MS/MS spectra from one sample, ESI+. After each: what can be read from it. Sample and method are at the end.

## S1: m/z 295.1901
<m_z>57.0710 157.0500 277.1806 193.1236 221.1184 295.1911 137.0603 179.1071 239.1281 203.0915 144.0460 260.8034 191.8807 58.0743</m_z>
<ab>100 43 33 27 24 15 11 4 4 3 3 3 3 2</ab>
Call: C17H27O4+; most likely C17H26O4 as [M+H]+. No structure assigned. Estimated probability 0.96. Observed at 9.3 min.
Peak assignments: 57.0710 C4H9+ | 137.0603 C8H9O2+ | 157.0500 C7H9O4+ | 179.1071 C11H15O2+ | 193.1236 C12H17O2+ | 221.1184 C13H17O3+ | 239.1281 C13H19O4+ | 277.1806 C17H25O3+ | 295.1911 precursor

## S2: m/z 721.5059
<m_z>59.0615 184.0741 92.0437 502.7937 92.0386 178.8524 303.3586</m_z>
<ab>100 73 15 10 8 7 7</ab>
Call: Not annotated. Observed at 9.9 min.

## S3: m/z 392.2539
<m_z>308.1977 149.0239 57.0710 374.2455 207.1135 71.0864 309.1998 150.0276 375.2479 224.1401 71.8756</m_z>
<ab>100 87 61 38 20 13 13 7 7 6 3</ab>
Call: C21H34N3O4+; most likely C21H33N3O4 as [M+H]+. No structure assigned. Estimated probability 0.87. Observed at 10.2 min.
Peak assignments: 57.0710 C4H9+ | 71.0864 C5H11+ | 149.0239 C8H5O3+ | 207.1135 C11H15N2O2+ | 224.1401 C11H18N3O2+ | 308.1977 C16H26N3O3+ | 374.2455 C21H32N3O3+
Ranked candidates for C21H33N3O4 [M+H]+: CC(C)(C)C(=O)Nc1cc(NC(=O)C(C)(C)C)c(O)c(NC(=O)C(C)(C)C)c1 (in silico): 0.19 | none of these: 0.81

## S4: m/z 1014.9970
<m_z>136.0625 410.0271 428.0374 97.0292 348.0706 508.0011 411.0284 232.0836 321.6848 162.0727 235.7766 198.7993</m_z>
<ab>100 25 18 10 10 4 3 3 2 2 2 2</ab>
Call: Not annotated. Observed at 9.1 min.

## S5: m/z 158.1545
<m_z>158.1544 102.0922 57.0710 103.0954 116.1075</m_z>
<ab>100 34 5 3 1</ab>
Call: C9H20NO+; most likely C9H19NO as [M+H]+. No structure assigned. Estimated probability 0.98. Observed at 9.2 min.
Peak assignments: 57.0710 C4H9+ | 102.0922 C5H12NO+ | 158.1544 precursor

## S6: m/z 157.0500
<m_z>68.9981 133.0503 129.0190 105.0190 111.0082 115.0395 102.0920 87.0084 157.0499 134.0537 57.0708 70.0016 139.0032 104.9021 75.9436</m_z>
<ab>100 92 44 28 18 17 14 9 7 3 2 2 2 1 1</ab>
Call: Composition C7H9O4+; not identified further. Estimated probability 0.97. Observed at 9.3 min.
Peak assignments: 68.9981 C3HO2+ | 87.0084 C3H3O3+ | 105.0190 C3H5O4+ | 111.0082 C5H3O3+ | 115.0395 C5H7O3+ | 129.0190 C5H5O4+ | 157.0499 precursor

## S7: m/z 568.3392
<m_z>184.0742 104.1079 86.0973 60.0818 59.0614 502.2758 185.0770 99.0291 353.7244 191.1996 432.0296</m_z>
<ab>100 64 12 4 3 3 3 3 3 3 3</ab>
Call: LPC 22:6, C30H50NO7P, [M+H]+; lysophosphatidylcholine by its class-specific fragments. Observed at 10.1 min.
Peak assignments: 86.0973 C5H12N+ | 104.1079 C5H14NO+ | 184.0742 C5H15NO4P+

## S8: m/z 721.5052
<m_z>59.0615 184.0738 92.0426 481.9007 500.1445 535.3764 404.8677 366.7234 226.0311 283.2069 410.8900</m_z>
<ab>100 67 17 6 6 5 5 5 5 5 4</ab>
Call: Unknown. Observed at 10.1 min.

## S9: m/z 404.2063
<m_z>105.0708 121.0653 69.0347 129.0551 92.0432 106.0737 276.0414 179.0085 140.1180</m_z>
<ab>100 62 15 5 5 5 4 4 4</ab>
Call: C22H30NO6+; most likely C22H26O6 as [M+NH4]+. No structure assigned. Estimated probability 0.95. Observed at 9.3 min.
Peak assignments: 69.0347 C4H5O+ | 105.0708 C8H9+ | 121.0653 C8H9O+ | 129.0551 C6H9O3+
Ranked candidates for C22H26O6 [M+NH4]+: Cc1ccc(C2OC3COC(c4ccc(C)cc4)OC3C(C(O)CO)O2)cc1: 0.47 | Cc1ccc(C2OCC(C(O)C(O)C3COC(c4ccc(C)cc4)O3)O2)cc1: 0.09 | Cc1ccccc1C1OC2COC(c3ccccc3C)OC2C(C(O)CO)O1: 0.04 | Cc1ccc(C2OCC(C3OC(c4ccc(C)cc4)OC3C(O)CO)O2)cc1: 0.03 | none of these: 0.37

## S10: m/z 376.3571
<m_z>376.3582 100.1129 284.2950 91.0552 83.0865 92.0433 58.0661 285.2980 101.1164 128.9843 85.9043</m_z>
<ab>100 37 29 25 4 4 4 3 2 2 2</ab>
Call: C25H46NO+; most likely C25H46NO as [M]+. No structure assigned. Estimated probability 0.86. Observed at 9.8 min.
Peak assignments: 58.0661 C3H8N+ | 83.0865 C6H11+ | 91.0552 C7H7+ | 100.1129 C6H14N+ | 284.2950 C18H38NO+ | 376.3582 precursor
Ranked candidates for C25H46NO [M]+: C[N+](C)(CCCCCCCCCCCCCCCCO)Cc1ccccc1 (in silico): 0.15 | none of these: 0.85

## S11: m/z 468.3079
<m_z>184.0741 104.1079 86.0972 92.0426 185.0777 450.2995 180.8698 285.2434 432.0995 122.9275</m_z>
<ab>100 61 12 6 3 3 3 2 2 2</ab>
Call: LPC 14:0, C22H46NO7P, [M+H]+; lysophosphatidylcholine by its class-specific fragments. Observed at 9.8 min.
Peak assignments: 86.0972 C5H12N+ | 104.1079 C5H14NO+ | 184.0741 C5H15NO4P+

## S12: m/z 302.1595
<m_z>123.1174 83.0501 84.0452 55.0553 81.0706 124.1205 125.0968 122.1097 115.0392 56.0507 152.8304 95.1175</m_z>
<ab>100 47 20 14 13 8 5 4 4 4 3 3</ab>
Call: Composition C14H24NO6+; not identified further. Estimated probability 0.96. Observed at 9.9 min.
Peak assignments: 55.0553 C4H7+ | 81.0706 C6H9+ | 83.0501 C5H7O+ | 84.0452 C4H6NO+ | 123.1174 C9H15+ | 125.0968 C8H13O+

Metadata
Source: Homo sapiens
MS platform: Q Exactive
Study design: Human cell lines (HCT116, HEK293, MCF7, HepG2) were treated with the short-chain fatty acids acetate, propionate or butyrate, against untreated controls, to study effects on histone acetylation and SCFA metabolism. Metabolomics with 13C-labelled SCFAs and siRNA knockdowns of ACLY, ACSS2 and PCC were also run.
Sample: material: cultured cells
Title: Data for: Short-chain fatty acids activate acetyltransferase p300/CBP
